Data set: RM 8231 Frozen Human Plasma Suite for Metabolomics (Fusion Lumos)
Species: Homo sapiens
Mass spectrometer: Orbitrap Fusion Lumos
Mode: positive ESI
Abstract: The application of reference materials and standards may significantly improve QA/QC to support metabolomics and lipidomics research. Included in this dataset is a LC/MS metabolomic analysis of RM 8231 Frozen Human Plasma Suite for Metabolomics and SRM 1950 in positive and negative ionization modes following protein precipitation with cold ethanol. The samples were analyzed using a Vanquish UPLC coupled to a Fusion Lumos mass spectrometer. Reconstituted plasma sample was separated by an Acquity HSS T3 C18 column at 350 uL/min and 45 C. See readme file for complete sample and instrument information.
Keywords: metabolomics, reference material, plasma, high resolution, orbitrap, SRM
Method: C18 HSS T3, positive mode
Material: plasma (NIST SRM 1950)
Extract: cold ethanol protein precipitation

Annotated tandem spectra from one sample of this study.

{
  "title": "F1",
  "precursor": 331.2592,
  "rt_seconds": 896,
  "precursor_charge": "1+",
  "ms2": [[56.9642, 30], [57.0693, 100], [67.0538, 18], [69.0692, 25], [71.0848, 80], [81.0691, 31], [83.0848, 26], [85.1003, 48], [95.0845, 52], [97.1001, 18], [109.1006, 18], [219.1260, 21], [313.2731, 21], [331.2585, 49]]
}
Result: Ion formula C20H36NaO2+; adduct and structure open. Class: Fatty Acyls. Another ion of the same compound would help confirm this. (p = 0.98).
Assigned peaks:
  57.0693 C4H9+
  67.0538 C5H7+
  69.0692 C5H9+
  71.0848 C5H11+
  81.0691 C6H9+
  83.0848 C6H11+
  85.1003 C6H13+
  95.0845 C7H11+
  97.1001 C7H13+
  109.1006 C8H13+
  331.2585 precursor

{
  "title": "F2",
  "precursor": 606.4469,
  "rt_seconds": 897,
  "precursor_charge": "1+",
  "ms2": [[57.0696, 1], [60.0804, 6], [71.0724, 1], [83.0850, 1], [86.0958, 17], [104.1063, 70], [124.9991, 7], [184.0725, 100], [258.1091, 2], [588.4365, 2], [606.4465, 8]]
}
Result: lysophosphatidylcholine; LPC 24:1; C32H64NO7P; [M+H]+. The chain is known only by its carbons and double bonds.
Assigned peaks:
  60.0804 C3H10N+
  86.0958 C5H12N+
  104.1063 C5H14NO+
  124.9991 C2H6O4P+
  184.0725 C5H15NO4P+
  606.4465 precursor

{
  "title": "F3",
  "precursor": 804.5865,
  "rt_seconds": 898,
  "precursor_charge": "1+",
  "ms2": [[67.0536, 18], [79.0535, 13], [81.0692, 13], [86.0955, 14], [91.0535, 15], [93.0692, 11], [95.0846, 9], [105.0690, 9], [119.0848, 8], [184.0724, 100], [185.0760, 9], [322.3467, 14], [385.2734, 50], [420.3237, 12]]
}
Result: Ion formula C47H83NO7P+; adduct and structure open. Class: Glycerophospholipids. (p = 0.99).
Assigned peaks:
  67.0536 C5H7+
  79.0535 C6H7+
  81.0692 C6H9+
  86.0955 C5H12N+
  91.0535 C7H7+
  93.0692 C7H9+
  95.0846 C7H11+
  105.0690 C8H9+
  119.0848 C9H11+
  184.0724 C5H15NO4P+
  385.2734 C28H35N+•
  420.3237 C29H42NO+
